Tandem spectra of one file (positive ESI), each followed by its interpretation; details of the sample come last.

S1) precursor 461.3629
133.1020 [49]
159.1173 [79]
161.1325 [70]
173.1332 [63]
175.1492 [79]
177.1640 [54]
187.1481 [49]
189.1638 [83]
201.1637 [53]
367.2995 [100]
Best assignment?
Likely formula C29H48O4 ([M+H]+, ion C29H49O4+). Estimated probability 0.77. Observed at 365 s.
Annotated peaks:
- 133.1020: C10H13+
- 159.1173: C12H15+
- 161.1325: C12H17+
- 173.1332: C13H17+
- 175.1492: C13H19+
- 177.1640: C13H21+
- 187.1481: C14H19+
- 189.1638: C14H21+
- 201.1637: C15H21+
- 367.2995: C26H39O+ (loss of C3H10O3)

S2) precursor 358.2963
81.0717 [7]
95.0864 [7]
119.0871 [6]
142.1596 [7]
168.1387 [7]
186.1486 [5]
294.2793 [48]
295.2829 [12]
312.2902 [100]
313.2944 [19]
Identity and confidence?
The ion is C20H40NO4+. Estimated probability 1.00. Observed at 311 s.
Annotated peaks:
- 95.0864: C7H11+
- 142.1596: C9H20N+
- 168.1387: C10H18NO+ (loss of C10H22O3)
- 186.1486: C10H20NO2+ (loss of C10H20O2)
- 294.2793: C19H36NO+ (loss of CH2O2 + H2O)
- 312.2902: C19H38NO2+ (loss of CH2O2)

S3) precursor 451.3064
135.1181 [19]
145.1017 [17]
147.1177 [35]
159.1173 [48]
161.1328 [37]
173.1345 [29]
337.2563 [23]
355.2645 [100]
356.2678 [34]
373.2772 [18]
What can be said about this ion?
Likely formula C26H42O6 ([M+H]+, ion C26H43O6+). Estimated probability 0.94. Observed at 309 s.
Annotated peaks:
- 135.1181: C10H15+
- 145.1017: C11H13+
- 147.1177: C11H15+
- 159.1173: C12H15+
- 161.1328: C12H17+
- 355.2645: C24H35O2+ (loss of C2H8O4)

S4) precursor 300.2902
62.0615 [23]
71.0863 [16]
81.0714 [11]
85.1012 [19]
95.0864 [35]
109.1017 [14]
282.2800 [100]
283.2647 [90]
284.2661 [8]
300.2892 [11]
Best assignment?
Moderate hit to Palmitoylethanolamide, CCCCCCCCCCCCCCCC(=O)NCCO; C18H37NO2 as [M+H]+. The formula is firmer than the structure. In shorthand, NAE 16:0. Chain isomers are possible. (Organic acids and derivatives > Carboximidic acids and derivatives). Observed at 441 s.
Annotated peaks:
- 71.0863: C5H11+
- 85.1012: C6H13+
- 282.2800: C18H36NO+ (loss of H2O)
- 283.2647: C18H35O2+ (loss of NH3)
- 300.2892: precursor

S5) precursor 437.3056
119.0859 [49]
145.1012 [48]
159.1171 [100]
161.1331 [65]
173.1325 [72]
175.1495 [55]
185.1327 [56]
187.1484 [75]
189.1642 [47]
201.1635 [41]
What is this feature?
The ion is C29H41O3+. Estimated probability 1.00. Observed at 313 s.
Annotated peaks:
- 119.0859: C9H11+
- 145.1012: C11H13+
- 159.1171: C12H15+
- 161.1331: C12H17+
- 173.1325: C13H17+
- 175.1495: C13H19+
- 185.1327: C14H17+
- 187.1484: C14H19+
- 189.1642: C14H21+
- 201.1635: C15H21+

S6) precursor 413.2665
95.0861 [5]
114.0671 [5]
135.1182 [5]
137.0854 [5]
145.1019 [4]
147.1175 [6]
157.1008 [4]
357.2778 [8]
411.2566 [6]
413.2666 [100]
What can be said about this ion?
The ion is C24H38NaO4+. Class: Steroids and steroid derivatives. Estimated probability 0.98. Observed at 326 s.
Annotated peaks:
- 95.0861: C7H11+
- 135.1182: C10H15+
- 145.1019: C11H13+
- 147.1175: C11H15+
- 157.1008: C12H13+
- 357.2778: C22H38NaO2+ (loss of C2O2)
- 413.2666: precursor
Structure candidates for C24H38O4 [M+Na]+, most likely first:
- Apocholic acid, CC(CCC(=O)O)C1CCC2=C3CCC4CC(O)CCC4(C)C3CC(O)C21C (0.27)
- 3alpha,12beta-Dihydroxy-5beta-chol-6-en-24-oic Acid, CC(CCC(=O)O)C1CCC2C3C=CC4CC(O)CCC4(C)C3CC(O)C12C (0.04)
- 3beta,6beta-Dihydroxychol-4-en-24-oic Acid, CC(CCC(=O)O)C1CCC2C3CC(O)C4=CC(O)CCC4(C)C3CCC12C (0.03)
- other (0.66)

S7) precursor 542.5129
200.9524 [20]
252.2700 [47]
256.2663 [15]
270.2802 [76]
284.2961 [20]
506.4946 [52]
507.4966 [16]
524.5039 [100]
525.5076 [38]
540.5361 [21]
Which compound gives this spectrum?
Likely formula C33H67NO4 ([M+H]+, ion C33H68NO4+). Class: Sphingolipids. Estimated probability 0.97. Observed at 589 s.
Annotated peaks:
- 252.2700: C17H34N+
- 270.2802: C17H36NO+
- 284.2961: C18H38NO+
- 506.4946: C33H64NO2+ (loss of 2 H2O)
- 524.5039: C33H66NO3+ (loss of H2O)

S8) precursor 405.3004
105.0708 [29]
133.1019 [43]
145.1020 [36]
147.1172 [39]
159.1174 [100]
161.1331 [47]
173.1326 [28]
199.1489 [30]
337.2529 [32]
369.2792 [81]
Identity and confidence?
The ion is C25H41O4+. Class: Steroids and steroid derivatives. Estimated probability 1.00. Observed at 344 s.
Annotated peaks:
- 105.0708: C8H9+
- 133.1019: C10H13+
- 145.1020: C11H13+
- 147.1172: C11H15+
- 159.1174: C12H15+
- 161.1331: C12H17+
- 173.1326: C13H17+
- 199.1489: C15H19+
- 337.2529: C24H33O+ (loss of CH8O3)
- 369.2792: C25H37O2+ (loss of 2 H2O)

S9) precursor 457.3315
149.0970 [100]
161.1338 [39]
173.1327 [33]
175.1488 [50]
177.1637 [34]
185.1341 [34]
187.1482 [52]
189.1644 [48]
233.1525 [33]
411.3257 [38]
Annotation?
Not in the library, but it fragments like Betulonic acid (C=C(C)C1CCC2(C(=O)O)CCC3(C)C(CCC4C5(C)CCC(=O)C(C)(C)C5CCC43C)C12) offset by +1.9793 = +O -CH2. Ion C29H45O4+, neutral C29H44O4. The formula is firmer than the structure. Observed at 378 s.
Annotated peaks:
- 149.0970: C10H13O+
- 161.1338: C12H17+
- 173.1327: C13H17+
- 175.1488: C13H19+
- 177.1637: C13H21+
- 185.1341: C14H17+
- 187.1482: C14H19+
- 189.1644: C14H21+
- 411.3257: C28H43O2+ (loss of CH2O2)

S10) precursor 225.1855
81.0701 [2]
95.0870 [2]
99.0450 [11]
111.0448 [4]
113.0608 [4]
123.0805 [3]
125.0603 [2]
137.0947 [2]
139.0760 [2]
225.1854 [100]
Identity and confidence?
Likely formula C14H24O2 ([M+H]+, ion C14H25O2+). Estimated probability 0.92. Observed at 337 s.
Annotated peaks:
- 81.0701: C6H9+ (loss of C8H16O2)
- 99.0450: C5H7O2+ (loss of C9H18)
- 111.0448: C6H7O2+ (loss of C8H18)
- 113.0608: C6H9O2+ (loss of C8H16)
- 123.0805: C8H11O+ (loss of C6H14O)
- 125.0603: C7H9O2+ (loss of C7H16)
- 139.0760: C8H11O2+ (loss of C6H14)
- 225.1854: precursor

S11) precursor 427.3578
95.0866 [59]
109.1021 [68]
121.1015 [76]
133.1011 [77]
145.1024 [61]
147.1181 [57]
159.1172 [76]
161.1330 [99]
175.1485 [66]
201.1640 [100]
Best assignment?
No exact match. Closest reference: 3-Hydroxy-11-ursen-28,13-olide, CC1CCC23CCC4(C)C5(C)CCC6C(C)(C)C(O)CCC6(C)C5C=CC4(OC2=O)C3C1C ([M+H]+ 455.3520), shifted by -27.9949 (-CO). So [M+H]+ of C29H46O2. The formula is firmer than the structure. Observed at 376 s.
Annotated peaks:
- 95.0866: C7H11+
- 109.1021: C8H13+
- 121.1015: C9H13+
- 133.1011: C10H13+
- 145.1024: C11H13+
- 147.1181: C11H15+
- 159.1172: C12H15+
- 161.1330: C12H17+
- 175.1485: C13H19+
- 201.1640: C15H21+

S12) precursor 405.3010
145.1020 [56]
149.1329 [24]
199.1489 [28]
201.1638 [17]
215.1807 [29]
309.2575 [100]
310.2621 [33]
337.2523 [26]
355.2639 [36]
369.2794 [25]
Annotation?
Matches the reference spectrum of methyl (3alpha)-3-hydroxy-12-oxocholan-24-oate. Formula C25H40O4, ion [M+H]+, structure COC(=O)CCC(C)C1CCC2C3CCC4CC(O)CCC4(C)C3CC(=O)C12C. (Lipids and lipid-like molecules > Steroids and steroid derivatives). Observed at 389 s.
Annotated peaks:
- 145.1020: C11H13+
- 149.1329: C11H17+
- 199.1489: C15H19+
- 201.1638: C15H21+
- 215.1807: C16H23+ (loss of C9H18O4)
- 309.2575: C23H33+ (loss of C2H8O4)
- 337.2523: C24H33O+ (loss of CH8O3)
- 355.2639: C24H35O2+ (loss of CH6O2)
- 369.2794: C25H37O2+ (loss of 2 H2O)

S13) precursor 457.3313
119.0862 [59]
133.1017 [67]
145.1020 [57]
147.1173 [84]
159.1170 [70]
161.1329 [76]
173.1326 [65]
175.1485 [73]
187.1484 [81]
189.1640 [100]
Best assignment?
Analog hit: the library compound | C=C(C)C1CCC2(C(=O)O)CCC3(C)C(CCC4C5(C)CCC(=O)C(C)(C)C5C(O)CC43C)C12 | [M+H]+ | delta -14.0157 | -CH2. Likely C29H44O4, observed as [M+H]+. Treat the relationship as a lead only. Observed at 318 s.
Annotated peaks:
- 119.0862: C9H11+
- 133.1017: C10H13+
- 145.1020: C11H13+
- 147.1173: C11H15+
- 159.1170: C12H15+
- 161.1329: C12H17+
- 173.1326: C13H17+
- 175.1485: C13H19+
- 187.1484: C14H19+
- 189.1640: C14H21+

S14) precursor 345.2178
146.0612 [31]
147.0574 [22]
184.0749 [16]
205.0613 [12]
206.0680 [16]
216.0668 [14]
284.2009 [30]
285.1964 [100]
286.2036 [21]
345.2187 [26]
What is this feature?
Likely formula C20H28N2O3 ([M+H]+, ion C20H29N2O3+). Estimated probability 0.84. Observed at 318 s.
Annotated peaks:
- 146.0612: C9H8NO+ (loss of C11H21NO2)
- 205.0613: C10H9N2O3+ (loss of C10H20)
- 216.0668: C12H10NO3+ (loss of C8H19N)
- 284.2009: C19H26NO+ (loss of CH3NO2)
- 285.1964: C18H25N2O+ (loss of C2H4O2)
- 286.2036: C18H26N2O+•
- 345.2187: precursor

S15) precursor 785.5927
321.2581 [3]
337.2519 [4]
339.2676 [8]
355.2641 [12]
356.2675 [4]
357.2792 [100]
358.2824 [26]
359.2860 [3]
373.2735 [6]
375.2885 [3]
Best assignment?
The ion is C48H81O8+. Estimated probability 1.00. Observed at 355 s.
Annotated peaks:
- 355.2641: C24H35O2+
- 357.2792: C24H37O2+
- 373.2735: C24H37O3+
Structure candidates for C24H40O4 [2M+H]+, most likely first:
- Deoxycholic acid, CC(CCC(=O)O)C1CCC2C3CCC4CC(O)CCC4(C)C3CC(O)C12C (0.30)
- ChenoDeoxyCholic acid, CC(CCC(=O)O)C1CCC2C3C(O)CC4CC(O)CCC4(C)C3CCC12C (0.13)
- Hyodeoxycholic acid, CC(CCC(=O)O)C1CCC2C3CC(O)C4CC(O)CCC4(C)C3CCC12C (0.05)
- CC(CCC(=O)O)C1CCC2C3CCC4CC(O)CCC4(C)C3C(O)CC12C (0.04)
- 1beta,3alpha-Dihydroxy-5beta-cholan-24-oic Acid, CC(CCC(=O)O)C1CCC2C3CCC4CC(O)CC(O)C4(C)C3CCC12C (0.03)
- other (0.45)

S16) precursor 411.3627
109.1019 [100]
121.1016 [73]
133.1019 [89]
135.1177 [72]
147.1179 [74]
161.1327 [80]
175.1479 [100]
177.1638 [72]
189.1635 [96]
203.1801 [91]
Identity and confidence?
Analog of Soyaspongenol C (CC1(C)C=CC2(C)CCC3(C)C(=CCC4C5(C)CCC(O)C(C)(CO)C5CCC43C)C2C1); mass difference -30.0106, -CH2O. Formula C29H46O, [M+H]+. Treat the relationship as a lead only. Observed at 482 s.
Annotated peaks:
- 109.1019: C8H13+
- 121.1016: C9H13+
- 133.1019: C10H13+
- 135.1177: C10H15+
- 147.1179: C11H15+
- 161.1327: C12H17+
- 175.1479: C13H19+
- 177.1638: C13H21+
- 189.1635: C14H21+
- 203.1801: C15H23+

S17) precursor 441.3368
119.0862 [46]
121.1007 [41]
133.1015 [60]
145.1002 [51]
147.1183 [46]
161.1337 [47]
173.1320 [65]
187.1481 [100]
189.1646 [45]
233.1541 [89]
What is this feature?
The ion is C29H45O3+. Estimated probability 1.00. Observed at 383 s.
Annotated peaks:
- 119.0862: C9H11+
- 121.1007: C9H13+
- 133.1015: C10H13+
- 147.1183: C11H15+
- 161.1337: C12H17+
- 187.1481: C14H19+
- 189.1646: C14H21+
- 233.1541: C15H21O2+

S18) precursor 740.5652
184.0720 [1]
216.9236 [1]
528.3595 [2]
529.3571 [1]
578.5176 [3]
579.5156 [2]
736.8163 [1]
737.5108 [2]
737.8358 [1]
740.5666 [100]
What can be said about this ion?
Unknown. Observed at 562 s.

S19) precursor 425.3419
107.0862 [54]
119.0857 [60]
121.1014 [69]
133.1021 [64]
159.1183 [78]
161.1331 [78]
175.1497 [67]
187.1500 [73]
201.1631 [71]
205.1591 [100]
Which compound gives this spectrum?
The ion is C29H45O2+. Estimated probability 1.00. Observed at 415 s.
Annotated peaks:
- 107.0862: C8H11+
- 119.0857: C9H11+
- 121.1014: C9H13+
- 133.1021: C10H13+
- 159.1183: C12H15+
- 161.1331: C12H17+
- 175.1497: C13H19+
- 205.1591: C14H21O+

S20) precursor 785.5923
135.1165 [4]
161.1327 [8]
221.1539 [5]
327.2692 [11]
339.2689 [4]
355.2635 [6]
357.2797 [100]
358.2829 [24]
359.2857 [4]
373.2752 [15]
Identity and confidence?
The ion is C48H81O8+. Class: Steroids and steroid derivatives. Estimated probability 1.00. Observed at 321 s.
Annotated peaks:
- 135.1165: C10H15+
- 161.1327: C12H17+
- 221.1539: C14H21O2+
- 327.2692: C23H35O+
- 355.2635: C24H35O2+
- 357.2797: C24H37O2+
- 373.2752: C24H37O3+
Structure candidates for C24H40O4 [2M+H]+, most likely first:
- Deoxycholic acid, CC(CCC(=O)O)C1CCC2C3CCC4CC(O)CCC4(C)C3CC(O)C12C (0.30)
- ChenoDeoxyCholic acid, CC(CCC(=O)O)C1CCC2C3C(O)CC4CC(O)CCC4(C)C3CCC12C (0.13)
- Hyodeoxycholic acid, CC(CCC(=O)O)C1CCC2C3CC(O)C4CC(O)CCC4(C)C3CCC12C (0.05)
- CC(CCC(=O)O)C1CCC2C3CCC4CC(O)CCC4(C)C3C(O)CC12C (0.04)
- 1beta,3alpha-Dihydroxy-5beta-cholan-24-oic Acid, CC(CCC(=O)O)C1CCC2C3CCC4CC(O)CC(O)C4(C)C3CCC12C (0.03)
- other (0.45)

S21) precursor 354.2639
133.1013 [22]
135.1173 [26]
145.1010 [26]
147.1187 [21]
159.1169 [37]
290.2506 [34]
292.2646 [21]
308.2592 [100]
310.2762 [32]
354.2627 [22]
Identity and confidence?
The ion is C20H36NO4+. Estimated probability 0.99. Observed at 294 s.
Annotated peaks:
- 133.1013: C10H13+
- 135.1173: C10H15+
- 145.1010: C11H13+
- 159.1169: C12H15+ (loss of C8H21NO4)
- 292.2646: C19H34NO+ (loss of CH2O3)
- 308.2592: C19H34NO2+ (loss of CH2O2)
- 310.2762: C19H36NO2+ (loss of CO2)
- 354.2627: precursor

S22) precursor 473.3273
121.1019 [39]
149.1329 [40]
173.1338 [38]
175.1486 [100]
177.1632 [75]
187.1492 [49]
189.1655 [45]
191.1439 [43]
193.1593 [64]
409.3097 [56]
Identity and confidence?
Likely formula C29H44O5 ([M+H]+, ion C29H45O5+). Class: Prenol lipids. Estimated probability 0.95. Observed at 376 s.
Annotated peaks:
- 121.1019: C9H13+
- 149.1329: C11H17+
- 173.1338: C13H17+
- 175.1486: C13H19+
- 187.1492: C14H19+
- 191.1439: C13H19O+
- 193.1593: C13H21O+
- 409.3097: C28H41O2+ (loss of CH2O2 + H2O)

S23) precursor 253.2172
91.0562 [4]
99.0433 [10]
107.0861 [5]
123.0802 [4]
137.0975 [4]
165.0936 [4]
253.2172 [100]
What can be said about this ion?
Not annotated. Observed at 392 s.

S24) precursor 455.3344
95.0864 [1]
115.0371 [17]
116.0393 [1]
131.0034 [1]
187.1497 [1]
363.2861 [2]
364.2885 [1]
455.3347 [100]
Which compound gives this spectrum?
Likely formula C24H48O6 ([M+Na]+, ion C24H48NaO6+). Estimated probability 0.99. Observed at 426 s.
Annotated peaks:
- 115.0371: C3H8NaO3+
- 455.3347: precursor

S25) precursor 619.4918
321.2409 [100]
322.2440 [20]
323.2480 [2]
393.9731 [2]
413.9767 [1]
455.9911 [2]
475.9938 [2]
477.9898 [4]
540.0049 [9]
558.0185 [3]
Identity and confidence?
The ion is C36H68NaO6+. Estimated probability 0.90. Observed at 432 s.
Annotated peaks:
- 321.2409: C18H34NaO3+

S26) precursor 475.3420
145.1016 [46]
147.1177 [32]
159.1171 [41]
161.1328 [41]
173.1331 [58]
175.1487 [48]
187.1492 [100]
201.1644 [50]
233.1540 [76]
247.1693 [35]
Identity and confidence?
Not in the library, but it fragments like ilexgeninA (CC1CCC2(C(=O)O)CCC3(C)C(=CCC4C5(C)CCC(O)C(C)(C(=O)O)C5CCC43C)C2C1(C)O) offset by -27.9949 = -CO. That gives C29H46O5 ([M+H]+). The formula is firmer than the structure. Observed at 315 s.
Annotated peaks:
- 145.1016: C11H13+
- 147.1177: C11H15+
- 159.1171: C12H15+
- 161.1328: C12H17+
- 173.1331: C13H17+
- 175.1487: C13H19+
- 187.1492: C14H19+
- 201.1644: C15H21+
- 247.1693: C16H23O2+

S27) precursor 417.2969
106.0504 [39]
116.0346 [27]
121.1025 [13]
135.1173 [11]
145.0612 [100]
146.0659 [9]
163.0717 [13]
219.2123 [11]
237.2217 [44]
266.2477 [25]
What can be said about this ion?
Likely formula C21H40N2O6 ([M+H]+, ion C21H41N2O6+). Class: Carboxylic acids and derivatives. Estimated probability 0.96. Observed at 371 s.
Annotated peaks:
- 106.0504: C3H8NO3+
- 116.0346: C4H6NO3+
- 121.1025: C9H13+
- 135.1173: C10H15+
- 145.0612: C5H9N2O3+
- 163.0717: C5H11N2O4+
- 219.2123: C16H27+ (loss of C5H14N2O6)
- 237.2217: C16H29O+ (loss of C5H12N2O5)
- 266.2477: C17H32NO+ (loss of C4H9NO5)
Structure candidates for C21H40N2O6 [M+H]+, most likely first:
- CCCCCCCCCCCCCC(O)CC(=O)NCC(=O)NC(CO)C(=O)O (in silico) (0.15)
- CC(C)CCCCCCCCCCC(O)CC(=O)NCC(=O)NC(CO)C(=O)O (in silico) (0.06)
- other (0.79)

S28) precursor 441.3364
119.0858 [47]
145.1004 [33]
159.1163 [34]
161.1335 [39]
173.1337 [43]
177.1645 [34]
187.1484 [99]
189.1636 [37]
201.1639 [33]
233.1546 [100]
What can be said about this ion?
The ion is C29H45O3+. Estimated probability 1.00. Observed at 362 s.
Annotated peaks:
- 119.0858: C9H11+
- 161.1335: C12H17+
- 173.1337: C13H17+
- 177.1645: C13H21+
- 187.1484: C14H19+
- 189.1636: C14H21+
- 201.1639: C15H21+
- 233.1546: C15H21O2+

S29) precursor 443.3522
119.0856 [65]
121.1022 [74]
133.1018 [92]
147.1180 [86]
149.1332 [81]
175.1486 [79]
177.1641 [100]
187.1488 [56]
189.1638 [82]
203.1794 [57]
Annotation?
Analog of Platanic acid (CC(=O)C1CCC2(C(=O)O)CCC3(C)C(CCC4C5(C)CCC(O)C(C)(C)C5CCC43C)C12); mass difference -15.9949, -O. That gives C29H46O3 ([M+H]+). Likely change: one oxygen fewer (a deoxy form). The formula is firmer than the structure. Observed at 360 s.
Annotated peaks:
- 119.0856: C9H11+
- 121.1022: C9H13+
- 133.1018: C10H13+
- 147.1180: C11H15+
- 149.1332: C11H17+
- 175.1486: C13H19+
- 177.1641: C13H21+
- 187.1488: C14H19+
- 189.1638: C14H21+
- 203.1794: C15H23+

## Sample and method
Source: Mus musculus
MS platform: maXis
Extract: 50% methanol
Sex: male
Time: day 10
Method: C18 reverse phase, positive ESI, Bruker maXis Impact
Treatment: Salmonella infection
Material: feces
Health: healthy
Title: SEED - Mouse Fecal Samples
Tags: mouse, fecal, CMI, SEED
